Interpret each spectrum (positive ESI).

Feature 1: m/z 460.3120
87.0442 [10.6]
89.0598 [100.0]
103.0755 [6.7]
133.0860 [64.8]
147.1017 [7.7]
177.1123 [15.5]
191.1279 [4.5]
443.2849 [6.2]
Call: Ion C20H46NO10+, likely [M+NH4]+ of C20H42O10; structure open. Class: Organooxygen compounds. Confidence 0.97. Observed at 4.6 min.
Peak assignments: 443.2849: C20H43O10+ loss of NH3; 191.1279: C9H19O4+; 177.1123: C8H17O4+; 147.1017: C7H15O3+; 133.0860: C6H13O3+; 103.0755: C5H11O2+; 89.0598: C4H9O2+; 87.0442: C4H7O2+

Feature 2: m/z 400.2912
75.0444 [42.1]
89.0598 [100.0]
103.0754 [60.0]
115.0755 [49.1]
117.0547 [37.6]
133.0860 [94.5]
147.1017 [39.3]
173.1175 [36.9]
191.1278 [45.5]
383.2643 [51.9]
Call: Ion C18H42NO8+, likely [M+NH4]+ of C18H38O8; structure open. Class: Organooxygen compounds. Confidence 0.95. Observed at 5.2 min.
Peak assignments: 383.2643: C18H39O8+ loss of NH3; 191.1278: C9H19O4+; 173.1175: C9H17O3+; 147.1017: C7H15O3+; 133.0860: C6H13O3+; 117.0547: C5H9O3+; 115.0755: C6H11O2+; 103.0754: C5H11O2+; 89.0598: C4H9O2+; 75.0444: C3H7O2+

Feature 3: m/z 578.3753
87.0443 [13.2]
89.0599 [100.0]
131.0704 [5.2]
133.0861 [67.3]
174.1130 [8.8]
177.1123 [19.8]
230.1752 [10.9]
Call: Ion C25H56NO13+, likely [M+NH4]+ of C25H52O13; structure open. Class: Organooxygen compounds. Confidence 0.99. Observed at 4.8 min.
Chance of each structure for C25H52O13 [M+NH4]+: COCCOCCOCCOCCOCCOCCOCCOCCOCCOCCOCCOCCO, p=0.30; CC(O)COCCOCCOCCOCCOCCOCCOCCOCCOCCOCCOCCO, p=0.13; OCCCOCCOCCOCCOCCOCCOCCOCCOCCOCCOCCOCCO (in silico), p=0.04; not listed, p=0.53
Peak assignments: 230.1752: C12H24NO3+; 177.1123: C8H17O4+; 174.1130: C8H16NO3+; 133.0861: C6H13O3+; 131.0704: C6H11O3+; 89.0599: C4H9O2+; 87.0443: C4H7O2+

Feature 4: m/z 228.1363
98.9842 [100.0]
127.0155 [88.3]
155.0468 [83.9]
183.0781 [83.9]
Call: Ion C8H23NO4P+, likely [M+NH4]+ of C8H19O4P; structure open. Class: Organic phosphoric acids and derivatives. Confidence 0.97. Observed at 5.4 min.
Chance of each structure for C8H19O4P [M+NH4]+: butyl diethyl phosphate, CCCCOP(=O)(OCC)OCC, p=0.40; diethyl 2-methylpropyl phosphate, CCOP(=O)(OCC)OCC(C)C, p=0.03; not listed, p=0.57
Peak assignments: 183.0781: C6H16O4P+ loss of C2H7N; 155.0468: C4H12O4P+ loss of C4H11N; 127.0155: C2H8O4P+ loss of C6H15N; 98.9842: H4O4P+ loss of C8H19N

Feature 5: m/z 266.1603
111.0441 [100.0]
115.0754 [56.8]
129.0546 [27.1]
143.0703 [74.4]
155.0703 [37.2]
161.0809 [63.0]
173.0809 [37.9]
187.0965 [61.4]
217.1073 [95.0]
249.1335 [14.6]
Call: Ion C11H24NO6+, likely [M+NH4]+ of C11H20O6; structure open. Confidence 1.00. Observed at 4.8 min.
Chance of each structure for C11H20O6 [M+NH4]+: 6-O-[2-(2-hydroxyethoxy)ethyl] 1-O-methyl hexanedioate, COC(=O)CCCCC(=O)OCCOCCO (in silico), p=0.15; O=C(O)CCCCCC(=O)OCCOCCO (in silico), p=0.03; not listed, p=0.82
Peak assignments: 249.1335: C11H21O6+ loss of NH3; 217.1073: C10H17O5+ loss of CH7NO; 187.0965: C9H15O4+ loss of C2H9NO2; 173.0809: C8H13O4+ loss of C3H11NO2; 161.0809: C7H13O4+ loss of C4H11NO2; 155.0703: C8H11O3+ loss of C3H13NO3; 143.0703: C7H11O3+ loss of C4H13NO3; 129.0546: C6H9O3+ loss of C5H15NO3; 115.0754: C6H11O2+ loss of C5H13NO4; 111.0441: C6H7O2+ loss of C5H17NO4

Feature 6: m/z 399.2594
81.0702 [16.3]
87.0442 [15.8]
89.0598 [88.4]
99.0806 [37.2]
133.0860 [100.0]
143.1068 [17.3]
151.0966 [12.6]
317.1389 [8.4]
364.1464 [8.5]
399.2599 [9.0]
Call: Ion C18H39O9+, likely [M+H]+ of C18H38O9; structure open. Confidence 0.93. Observed at 4.7 min.
Peak assignments: 399.2599: precursor; 151.0966: C6H15O4+; 143.1068: C8H15O2+; 133.0860: C6H13O3+; 99.0806: C6H11O+; 89.0598: C4H9O2+; 87.0442: C4H7O2+; 81.0702: C6H9+

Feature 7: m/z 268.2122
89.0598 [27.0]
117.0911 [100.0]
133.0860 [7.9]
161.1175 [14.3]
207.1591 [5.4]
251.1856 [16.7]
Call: Ion C12H30NO5+, likely [M+NH4]+ of C12H26O5; structure open. Class: Organooxygen compounds. Confidence 0.98. Observed at 5.3 min.
Chance of each structure for C12H26O5 [M+NH4]+: 3,6,9,12,15-Pentaoxaheptadecane, CCOCCOCCOCCOCCOCC, p=0.27; not listed, p=0.73
Peak assignments: 251.1856: C12H27O5+ loss of NH3; 207.1591: C10H23O4+ loss of C2H7NO; 133.0860: C6H13O3+ loss of C6H17NO2; 117.0911: C6H13O2+ loss of C6H17NO3; 89.0598: C4H9O2+ loss of C8H21NO3

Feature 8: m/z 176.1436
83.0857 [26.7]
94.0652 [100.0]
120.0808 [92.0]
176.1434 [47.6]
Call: The ion is C12H18N+. Confidence 1.00. Observed at 5.1 min.
Peak assignments: 176.1434: precursor; 120.0808: C8H10N+ loss of C4H8; 94.0652: C6H8N+ loss of C6H10; 83.0857: C6H11+ loss of C6H7N

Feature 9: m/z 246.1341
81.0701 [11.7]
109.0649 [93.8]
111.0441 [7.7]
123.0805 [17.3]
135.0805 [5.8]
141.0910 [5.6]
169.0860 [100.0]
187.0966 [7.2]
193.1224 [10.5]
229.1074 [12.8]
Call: Ion C11H20NO5+, likely [M+NH4]+ of C11H16O5; structure open. Confidence 0.99. Observed at 5.3 min.
Peak assignments: 229.1074: C11H17O5+ loss of NH3; 187.0966: C9H15O4+ loss of C2H5NO; 169.0860: C9H13O3+ loss of C2H7NO2; 141.0910: C8H13O2+ loss of C3H7NO3; 135.0805: C9H11O+ loss of C2H9NO4; 123.0805: C8H11O+ loss of C3H9NO4; 111.0441: C6H7O2+ loss of C5H13NO3; 109.0649: C7H9O+ loss of C4H11NO4; 81.0701: C6H9+ loss of C5H11NO5

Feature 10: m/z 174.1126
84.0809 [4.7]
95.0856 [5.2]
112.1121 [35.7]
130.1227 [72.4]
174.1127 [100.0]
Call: The ion is C8H16NO3+. Possibly formed in the source. Confidence 1.00. Observed at 4.8 min.
Peak assignments: 174.1127: precursor; 130.1227: C7H16NO+ loss of CO2; 112.1121: C7H14N+ loss of CH2O3; 95.0856: C7H11+ loss of CH5NO3; 84.0809: C5H10N+ loss of C3H6O3

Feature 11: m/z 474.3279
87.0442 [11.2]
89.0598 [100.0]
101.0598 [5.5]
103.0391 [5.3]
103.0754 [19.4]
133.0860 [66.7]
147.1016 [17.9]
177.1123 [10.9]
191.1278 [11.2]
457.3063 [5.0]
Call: Ion C21H48NO10+, likely [M+NH4]+ of C21H44O10; structure open. Class: Organooxygen compounds. Confidence 0.96. Observed at 5.1 min.
Chance of each structure for C21H44O10 [M+NH4]+: CCOCCOCCOCCOCCOCCOCCOCCOCCOCCOC, p=0.12; not listed, p=0.88
Peak assignments: 191.1278: C9H19O4+; 177.1123: C8H17O4+; 147.1016: C7H15O3+; 133.0860: C6H13O3+; 103.0754: C5H11O2+; 103.0391: C4H7O3+; 101.0598: C5H9O2+; 89.0598: C4H9O2+; 87.0442: C4H7O2+

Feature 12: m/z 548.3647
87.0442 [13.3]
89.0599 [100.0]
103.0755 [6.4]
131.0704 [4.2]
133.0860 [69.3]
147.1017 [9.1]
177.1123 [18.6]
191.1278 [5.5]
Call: Ion C24H54NO12+, likely [M+NH4]+ of C24H50O12; structure open. Class: Organooxygen compounds. Confidence 0.94. Observed at 5.0 min.
Chance of each structure for C24H50O12 [M+NH4]+: CCOCCOCCOCCOCCOCCOCCOCCOCCOCCOCCOCCO (in silico), p=0.13; not listed, p=0.87
Peak assignments: 191.1278: C9H19O4+; 177.1123: C8H17O4+; 147.1017: C7H15O3+; 133.0860: C6H13O3+; 131.0704: C6H11O3+; 103.0755: C5H11O2+; 89.0599: C4H9O2+; 87.0442: C4H7O2+

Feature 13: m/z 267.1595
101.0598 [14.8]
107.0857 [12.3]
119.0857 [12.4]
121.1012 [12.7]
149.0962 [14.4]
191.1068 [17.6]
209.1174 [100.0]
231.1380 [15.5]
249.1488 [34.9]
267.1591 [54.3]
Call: The ion is C15H23O4+. Confidence 1.00. Observed at 5.2 min.
Peak assignments: 267.1591: precursor; 249.1488: C15H21O3+ loss of H2O; 231.1380: C15H19O2+ loss of 2 H2O; 209.1174: C12H17O3+ loss of C3H6O; 191.1068: C12H15O2+ loss of C3H8O2; 149.0962: C10H13O+ loss of C5H10O3; 121.1012: C9H13+ loss of C6H10O4; 119.0857: C9H11+ loss of C6H12O4; 107.0857: C8H11+ loss of C7H12O4; 101.0598: C5H9O2+ loss of C10H14O2

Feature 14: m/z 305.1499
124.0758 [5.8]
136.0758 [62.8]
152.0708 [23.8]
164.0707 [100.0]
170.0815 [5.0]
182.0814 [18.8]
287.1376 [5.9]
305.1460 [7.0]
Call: The ion is C16H21N2O4+. Class: Pyridines and derivatives. Confidence 1.00. Observed at 4.9 min.
Peak assignments: 182.0814: C9H12NO3+ loss of C7H9NO; 170.0815: C8H12NO3+ loss of C8H9NO; 164.0707: C9H10NO2+ loss of C7H11NO2; 152.0708: C8H10NO2+ loss of C8H11NO2; 136.0758: C8H10NO+ loss of C8H11NO3; 124.0758: C7H10NO+ loss of C9H11NO3

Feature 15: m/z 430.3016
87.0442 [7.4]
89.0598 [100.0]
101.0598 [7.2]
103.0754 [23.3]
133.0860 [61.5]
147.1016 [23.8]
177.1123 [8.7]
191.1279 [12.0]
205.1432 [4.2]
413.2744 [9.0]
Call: Ion C19H44NO9+, likely [M+NH4]+ of C19H40O9; structure open. Class: Organooxygen compounds. Confidence 0.97. Observed at 4.9 min.
Peak assignments: 413.2744: C19H41O9+ loss of NH3; 205.1432: C10H21O4+; 191.1279: C9H19O4+; 177.1123: C8H17O4+; 147.1016: C7H15O3+; 133.0860: C6H13O3+; 103.0754: C5H11O2+; 101.0598: C5H9O2+; 89.0598: C4H9O2+; 87.0442: C4H7O2+

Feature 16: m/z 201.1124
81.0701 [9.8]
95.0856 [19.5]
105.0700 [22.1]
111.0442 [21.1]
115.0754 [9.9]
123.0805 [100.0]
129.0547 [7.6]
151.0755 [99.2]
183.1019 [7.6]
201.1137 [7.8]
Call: Ion C10H17O4+, likely [M+H]+ of C10H16O4; structure open. Confidence 0.91. Observed at 5.2 min.
Peak assignments: 201.1137: precursor; 183.1019: C10H15O3+ loss of H2O; 151.0755: C9H11O2+ loss of CH6O2; 129.0547: C6H9O3+ loss of C4H8O; 123.0805: C8H11O+ loss of C2H6O3; 115.0754: C6H11O2+ loss of C4H6O2; 111.0442: C6H7O2+ loss of C4H10O2; 105.0700: C8H9+ loss of C2H8O4; 95.0856: C7H11+ loss of C3H6O4; 81.0701: C6H9+ loss of C4H8O4

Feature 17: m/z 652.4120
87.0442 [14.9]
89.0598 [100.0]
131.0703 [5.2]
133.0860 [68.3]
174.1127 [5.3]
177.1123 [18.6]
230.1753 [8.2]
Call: Tentative: HO-PEG14-OH (C28H58O15, [M+NH4]+), O(CCOCCOCCOCCOCCO)CCOCCOCCOCCOCCOCCOCCOCCOCCO, or a close isomer. Observed at 4.8 min.
Peak assignments: 177.1123: C8H17O4+; 133.0860: C6H13O3+; 131.0703: C6H11O3+; 89.0598: C4H9O2+; 87.0442: C4H7O2+

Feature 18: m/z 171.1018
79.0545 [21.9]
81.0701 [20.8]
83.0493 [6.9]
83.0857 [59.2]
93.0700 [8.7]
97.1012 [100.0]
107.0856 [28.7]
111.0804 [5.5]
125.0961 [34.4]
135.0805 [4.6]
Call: The ion is C9H15O3+. Confidence 1.00. Observed at 5.3 min.
Peak assignments: 135.0805: C9H11O+ loss of 2 H2O; 125.0961: C8H13O+ loss of CH2O2; 111.0804: C7H11O+ loss of C2H4O2; 107.0856: C8H11+ loss of CH2O2 + H2O; 97.1012: C7H13+ loss of C2H2O3; 93.0700: C7H9+ loss of C2H6O3; 83.0857: C6H11+ loss of C3H4O3; 83.0493: C5H7O+ loss of C4H8O2; 81.0701: C6H9+ loss of C3H6O3; 79.0545: C6H7+ loss of C3H8O3

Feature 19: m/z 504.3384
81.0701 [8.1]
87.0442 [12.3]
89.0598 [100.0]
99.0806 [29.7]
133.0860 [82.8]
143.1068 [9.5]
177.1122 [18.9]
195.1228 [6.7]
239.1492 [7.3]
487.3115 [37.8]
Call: Ion C22H50NO11+, likely [M+NH4]+ of C22H46O11; structure open. Class: Organooxygen compounds. Confidence 1.00. Observed at 5.1 min.
Peak assignments: 487.3115: C22H47O11+ loss of NH3; 239.1492: C10H23O6+; 195.1228: C8H19O5+; 177.1122: C8H17O4+; 143.1068: C8H15O2+; 133.0860: C6H13O3+; 99.0806: C6H11O+; 89.0598: C4H9O2+; 87.0442: C4H7O2+; 81.0701: C6H9+

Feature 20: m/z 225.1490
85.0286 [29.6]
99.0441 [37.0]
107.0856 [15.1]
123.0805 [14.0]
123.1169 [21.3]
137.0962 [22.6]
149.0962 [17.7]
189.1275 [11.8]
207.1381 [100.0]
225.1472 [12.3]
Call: Ion C13H21O3+, likely [M+H]+ of C13H20O3; structure open. Confidence 0.90. Observed at 5.2 min.
Peak assignments: 225.1472: precursor; 207.1381: C13H19O2+ loss of H2O; 189.1275: C13H17O+ loss of 2 H2O; 149.0962: C10H13O+ loss of C3H8O2; 137.0962: C9H13O+ loss of C4H8O2; 123.1169: C9H15+ loss of C4H6O3; 123.0805: C8H11O+ loss of C5H10O2; 107.0856: C8H11+ loss of C5H10O3; 99.0441: C5H7O2+ loss of C8H14O; 85.0286: C4H5O2+ loss of C9H16O

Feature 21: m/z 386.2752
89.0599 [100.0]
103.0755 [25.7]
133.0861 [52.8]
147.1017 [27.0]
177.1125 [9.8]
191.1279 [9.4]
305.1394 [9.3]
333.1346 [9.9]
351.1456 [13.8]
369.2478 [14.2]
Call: Ion C17H40NO8+, likely [M+NH4]+ of C17H36O8; structure open. Class: Organooxygen compounds. Confidence 0.92. Observed at 4.8 min.
Peak assignments: 369.2478: C17H37O8+ loss of NH3; 191.1279: C9H19O4+ loss of C8H21NO4; 177.1125: C8H17O4+; 147.1017: C7H15O3+; 133.0861: C6H13O3+; 103.0755: C5H11O2+; 89.0599: C4H9O2+

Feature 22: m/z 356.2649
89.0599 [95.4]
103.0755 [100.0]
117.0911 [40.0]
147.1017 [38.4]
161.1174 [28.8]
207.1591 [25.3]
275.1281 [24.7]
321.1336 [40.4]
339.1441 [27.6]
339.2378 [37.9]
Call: Ion C16H38NO7+, likely [M+NH4]+ of C16H34O7; structure open. Class: Organooxygen compounds. Confidence 0.96. Observed at 5.1 min.
Peak assignments: 339.2378: C16H35O7+ loss of NH3; 207.1591: C10H23O4+ loss of C6H15NO3; 161.1174: C8H17O3+ loss of C8H21NO4; 147.1017: C7H15O3+; 117.0911: C6H13O2+; 103.0755: C5H11O2+; 89.0599: C4H9O2+

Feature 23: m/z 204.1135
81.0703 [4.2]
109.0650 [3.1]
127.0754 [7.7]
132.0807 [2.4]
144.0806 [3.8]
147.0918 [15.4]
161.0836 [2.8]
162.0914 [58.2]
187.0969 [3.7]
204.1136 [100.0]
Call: Ion C11H14N3O+, likely [M+H]+ of C11H13N3O; structure open. Confidence 0.76. Observed at 5.3 min.
Chance of each structure for C11H13N3O [M+H]+: Cc1nc2onc(N)c2c2c1CCCC2, p=0.13; not listed, p=0.87
Peak assignments: 204.1136: precursor; 162.0914: C10H12NO+ loss of CH2N2; 147.0918: C9H11N2+ loss of C2H3NO; 144.0806: C10H10N+ loss of CH4N2O; 132.0807: C9H10N+ loss of C2H4N2O; 109.0650: C7H9O+ loss of C4H5N3; 81.0703: C6H9+ loss of C5H5N3O

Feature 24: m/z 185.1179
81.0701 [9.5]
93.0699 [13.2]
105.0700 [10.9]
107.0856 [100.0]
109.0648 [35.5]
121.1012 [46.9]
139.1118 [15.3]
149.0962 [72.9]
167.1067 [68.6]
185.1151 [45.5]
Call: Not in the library, but it fragments like Loliolide (CC1(C)CC(O)CC2(C)OC(=O)C=C12) offset by -12.0000 = -C. Likely C10H16O3, observed as [M+H]+. The scaffold is a hypothesis. Observed at 4.6 min.
Peak assignments: 167.1067: C10H15O2+ loss of H2O; 149.0962: C10H13O+ loss of 2 H2O; 139.1118: C9H15O+ loss of CH2O2; 121.1012: C9H13+ loss of CH2O2 + H2O; 109.0648: C7H9O+ loss of C3H8O2; 107.0856: C8H11+ loss of C2H6O3; 105.0700: C8H9+ loss of C2H8O3; 93.0699: C7H9+ loss of C3H8O3; 81.0701: C6H9+ loss of C4H8O3

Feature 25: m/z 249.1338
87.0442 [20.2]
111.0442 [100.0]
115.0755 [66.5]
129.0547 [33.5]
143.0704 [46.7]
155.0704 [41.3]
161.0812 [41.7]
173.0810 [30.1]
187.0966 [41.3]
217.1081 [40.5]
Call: Ion C11H21O6+, likely [M+H]+ of C11H20O6; structure open. Confidence 0.98. Observed at 4.8 min.
Chance of each structure for C11H20O6 [M+H]+: 6-O-[2-(2-hydroxyethoxy)ethyl] 1-O-methyl hexanedioate, COC(=O)CCCCC(=O)OCCOCCO (in silico), p=0.13; O=C(O)CCCCCC(=O)OCCOCCO (in silico), p=0.04; not listed, p=0.83
Peak assignments: 217.1081: C10H17O5+ loss of CH4O; 187.0966: C9H15O4+ loss of C2H6O2; 173.0810: C8H13O4+ loss of C3H8O2; 161.0812: C7H13O4+ loss of C4H8O2; 155.0704: C8H11O3+ loss of C3H10O3; 143.0704: C7H11O3+ loss of C4H10O3; 129.0547: C6H9O3+ loss of C5H12O3; 115.0755: C6H11O2+ loss of C5H10O4; 111.0442: C6H7O2+ loss of C5H14O4; 87.0442: C4H7O2+ loss of C7H14O4

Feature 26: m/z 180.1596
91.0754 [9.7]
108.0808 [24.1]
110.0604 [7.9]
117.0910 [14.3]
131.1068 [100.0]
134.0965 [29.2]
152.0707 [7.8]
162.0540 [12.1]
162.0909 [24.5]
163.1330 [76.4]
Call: The ion is C8H22NO3+. Another ion of the same compound would help confirm this. Confidence 0.97. Observed at 4.6 min.
Peak assignments: 163.1330: C8H19O3+ loss of NH3; 131.1068: C7H15O2+ loss of CH7NO; 117.0910: C6H13O2+ loss of C2H9NO; 91.0754: C4H11O2+ loss of C4H11NO

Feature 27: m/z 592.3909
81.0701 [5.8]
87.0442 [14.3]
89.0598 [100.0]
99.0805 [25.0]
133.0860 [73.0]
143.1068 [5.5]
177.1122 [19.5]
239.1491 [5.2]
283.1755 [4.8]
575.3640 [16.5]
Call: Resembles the [M+NH4]+ spectrum of dodecaethylene glycol (OCCOCCOCCOCCOCCOCCOCCOCCOCCOCCOCCOCCO, m/z 564.3590); the precursor differs by +C2H4. Ion C26H58NO13+, neutral C26H54O13. Treat the relationship as a lead only. Observed at 5.4 min.
Peak assignments: 575.3640: C26H55O13+ loss of NH3; 177.1122: C8H17O4+; 133.0860: C6H13O3+; 89.0598: C4H9O2+; 87.0442: C4H7O2+

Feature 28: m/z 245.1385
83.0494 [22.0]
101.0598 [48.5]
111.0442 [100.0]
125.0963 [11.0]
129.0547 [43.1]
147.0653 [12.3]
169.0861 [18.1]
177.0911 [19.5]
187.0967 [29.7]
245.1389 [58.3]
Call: The ion is C12H21O5+. Confidence 0.99. Observed at 4.8 min.
Peak assignments: 245.1389: precursor; 187.0967: C9H15O4+ loss of C3H6O; 177.0911: C11H13O2+ loss of CH8O3; 169.0861: C9H13O3+ loss of C3H8O2; 147.0653: C6H11O4+ loss of C6H10O; 129.0547: C6H9O3+ loss of C6H12O2; 125.0963: C8H13O+ loss of C4H8O4; 111.0442: C6H7O2+ loss of C6H14O3; 101.0598: C5H9O2+ loss of C7H12O3; 83.0494: C5H7O+ loss of C7H14O4

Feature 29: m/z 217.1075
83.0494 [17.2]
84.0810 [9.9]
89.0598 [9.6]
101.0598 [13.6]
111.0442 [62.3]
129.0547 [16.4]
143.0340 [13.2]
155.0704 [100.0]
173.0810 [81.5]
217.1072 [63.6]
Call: The ion is C10H17O5+. Possibly formed in the source. Confidence 0.99. Observed at 4.8 min.
Peak assignments: 217.1072: precursor; 173.0810: C8H13O4+ loss of C2H4O; 155.0704: C8H11O3+ loss of C2H6O2; 143.0340: C6H7O4+ loss of C4H10O; 129.0547: C6H9O3+ loss of C4H8O2; 111.0442: C6H7O2+ loss of C4H10O3; 101.0598: C5H9O2+ loss of C5H8O3; 89.0598: C4H9O2+ loss of C6H8O3; 83.0494: C5H7O+ loss of C5H10O4

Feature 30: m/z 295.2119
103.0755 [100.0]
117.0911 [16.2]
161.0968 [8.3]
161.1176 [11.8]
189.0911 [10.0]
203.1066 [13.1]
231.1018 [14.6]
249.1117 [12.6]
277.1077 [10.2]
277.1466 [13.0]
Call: Ion C14H31O6+, likely [M+H]+ of C14H30O6; structure open. Confidence 0.93. Observed at 4.9 min.
Peak assignments: 161.1176: C8H17O3+ loss of C6H14O3; 161.0968: C11H13O+ loss of C3H18O5; 117.0911: C6H13O2+ loss of C8H18O4; 103.0755: C5H11O2+ loss of C9H20O4

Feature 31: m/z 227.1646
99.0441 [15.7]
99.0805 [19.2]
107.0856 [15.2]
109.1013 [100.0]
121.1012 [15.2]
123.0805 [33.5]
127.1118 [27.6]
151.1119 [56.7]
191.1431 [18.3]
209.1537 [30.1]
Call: Ion C13H23O3+, likely [M+H]+ of C13H22O3; structure open. Confidence 0.90. Observed at 4.7 min.
Chance of each structure for C13H22O3 [M+H]+: 6,6-dimethyl-2,5,10-undecanetrione, CC(=O)CCCC(C)(C)C(=O)CCC(C)=O, p=0.19; not listed, p=0.81
Peak assignments: 209.1537: C13H21O2+ loss of H2O; 191.1431: C13H19O+ loss of 2 H2O; 151.1119: C10H15O+ loss of C3H8O2; 127.1118: C8H15O+ loss of C5H8O2; 123.0805: C8H11O+ loss of C5H12O2; 121.1012: C9H13+ loss of C4H10O3; 109.1013: C8H13+ loss of C5H10O3; 107.0856: C8H11+ loss of C5H12O3; 99.0805: C6H11O+ loss of C7H12O2; 99.0441: C5H7O2+ loss of C8H16O

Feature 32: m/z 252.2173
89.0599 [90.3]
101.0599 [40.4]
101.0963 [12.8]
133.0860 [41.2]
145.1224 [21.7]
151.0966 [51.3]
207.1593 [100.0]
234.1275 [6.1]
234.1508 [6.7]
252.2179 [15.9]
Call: Ion C12H30NO4+, likely [M+NH4]+ of C12H26O4; structure open. Class: Organooxygen compounds. Confidence 0.94. Observed at 5.3 min.
Peak assignments: 252.2179: precursor; 207.1593: C10H23O4+ loss of C2H7N; 151.0966: C6H15O4+ loss of C6H15N; 133.0860: C6H13O3+ loss of C6H17NO; 101.0963: C6H13O+ loss of C6H17NO3; 101.0599: C5H9O2+ loss of C7H21NO2; 89.0599: C4H9O2+ loss of C8H21NO2

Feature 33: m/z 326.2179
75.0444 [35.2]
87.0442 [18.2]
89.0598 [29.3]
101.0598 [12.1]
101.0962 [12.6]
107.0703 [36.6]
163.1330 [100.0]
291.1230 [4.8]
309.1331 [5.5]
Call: Ion C14H32NO7+, likely [M+NH4]+ of C14H28O7; structure open. Class: Organooxygen compounds. Confidence 0.99. Observed at 5.0 min.
Chance of each structure for C14H28O7 [M+NH4]+: CCCCOCCOCCOC1OC(C)C(O)C(O)C1O (in silico), p=0.14; CC(C)COCCOCCOC1OC(C)C(O)C(O)C1O, p=0.05; not listed, p=0.81
Peak assignments: 163.1330: C8H19O3+ loss of C6H13NO4; 107.0703: C4H11O3+; 101.0962: C6H13O+; 101.0598: C5H9O2+; 89.0598: C4H9O2+; 87.0442: C4H7O2+; 75.0444: C3H7O2+

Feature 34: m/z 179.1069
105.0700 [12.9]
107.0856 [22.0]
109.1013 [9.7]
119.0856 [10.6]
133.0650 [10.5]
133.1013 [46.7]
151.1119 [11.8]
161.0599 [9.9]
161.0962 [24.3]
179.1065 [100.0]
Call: The ion is C11H15O2+. Confidence 1.00. Observed at 5.0 min.
Peak assignments: 179.1065: precursor; 161.0962: C11H13O+ loss of H2O; 151.1119: C10H15O+ loss of CO; 133.1013: C10H13+ loss of CH2O2; 133.0650: C9H9O+ loss of C2H6O; 119.0856: C9H11+ loss of C2H4O2; 109.1013: C8H13+ loss of C3H2O2; 107.0856: C8H11+ loss of C3H4O2; 105.0700: C8H9+ loss of C3H6O2

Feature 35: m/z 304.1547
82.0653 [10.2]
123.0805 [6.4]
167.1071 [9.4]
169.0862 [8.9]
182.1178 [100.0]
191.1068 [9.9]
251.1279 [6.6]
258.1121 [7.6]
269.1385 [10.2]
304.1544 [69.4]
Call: [M+H]+ of C17H21NO4: Cocaine, COC(=O)C1C(OC(=O)c2ccccc2)CC2CCC1N2C, or an isomer much like it. Confidence 0.93. Observed at 5.1 min.
Chance of each structure for C17H21NO4 [M+H]+: Cocaine, COC(=O)C1C(OC(=O)c2ccccc2)CC2CCC1N2C, p=0.22; not listed, p=0.78
Peak assignments: 304.1544: precursor; 258.1121: C15H16NO3+ loss of C2H6O; 251.1279: C14H19O4+ loss of C3H3N; 191.1068: C12H15O2+ loss of C5H7NO2; 182.1178: C10H16NO2+ loss of C7H6O2; 169.0862: C9H13O3+ loss of C8H9NO; 167.1071: C10H15O2+ loss of C7H7NO2; 123.0805: C8H11O+ loss of C9H11NO3; 82.0653: C5H8N+

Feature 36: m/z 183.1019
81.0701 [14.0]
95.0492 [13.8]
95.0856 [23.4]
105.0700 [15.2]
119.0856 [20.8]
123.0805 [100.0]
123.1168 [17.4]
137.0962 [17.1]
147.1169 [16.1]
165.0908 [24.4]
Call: Ion C10H15O3+, likely [M+H]+ of C10H14O3; structure open. Confidence 0.86. Observed at 5.2 min.
Peak assignments: 165.0908: C10H13O2+ loss of H2O; 137.0962: C9H13O+ loss of CH2O2; 123.0805: C8H11O+ loss of C2H4O2; 119.0856: C9H11+ loss of CH2O2 + H2O; 105.0700: C8H9+ loss of C2H6O3; 95.0856: C7H11+ loss of C3H4O3; 95.0492: C6H7O+ loss of C4H8O2; 81.0701: C6H9+ loss of C4H6O3

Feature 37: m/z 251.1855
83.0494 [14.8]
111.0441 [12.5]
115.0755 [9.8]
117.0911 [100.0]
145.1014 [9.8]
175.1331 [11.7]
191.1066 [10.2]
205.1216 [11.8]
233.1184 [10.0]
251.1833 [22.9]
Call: Ion C12H27O5+, likely [M+H]+ of C12H26O5; structure open. Class: Organooxygen compounds. Confidence 0.98. Observed at 4.8 min.
Peak assignments: 251.1833: precursor; 175.1331: C9H19O3+ loss of C3H8O2; 117.0911: C6H13O2+ loss of C6H14O3; 115.0755: C6H11O2+ loss of C6H16O3; 111.0441: C6H7O2+ loss of C6H20O3; 83.0494: C5H7O+ loss of C7H20O4

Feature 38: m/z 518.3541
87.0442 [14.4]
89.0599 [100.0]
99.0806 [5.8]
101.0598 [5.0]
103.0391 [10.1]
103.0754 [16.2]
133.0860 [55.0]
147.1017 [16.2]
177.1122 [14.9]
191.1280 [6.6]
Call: Ion C23H52NO11+, likely [M+NH4]+ of C23H48O11; structure open. Class: Organooxygen compounds. Confidence 0.95. Observed at 5.2 min.
Peak assignments: 191.1280: C9H19O4+; 177.1122: C8H17O4+; 147.1017: C7H15O3+; 133.0860: C6H13O3+; 103.0754: C5H11O2+; 103.0391: C4H7O3+; 101.0598: C5H9O2+; 99.0806: C6H11O+; 89.0599: C4H9O2+; 87.0442: C4H7O2+

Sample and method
Source given for the study: environmental samples
Mass spectrometer: Q Exactive
Preparation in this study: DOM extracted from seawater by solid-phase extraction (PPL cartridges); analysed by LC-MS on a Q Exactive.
Run details: extract: solid-phase extraction (PPL); setting: coral reef; method: Q Exactive LC-MS; material: coral reef seawater dissolved organic matter
Study: DOM - Curacao Coral Reef
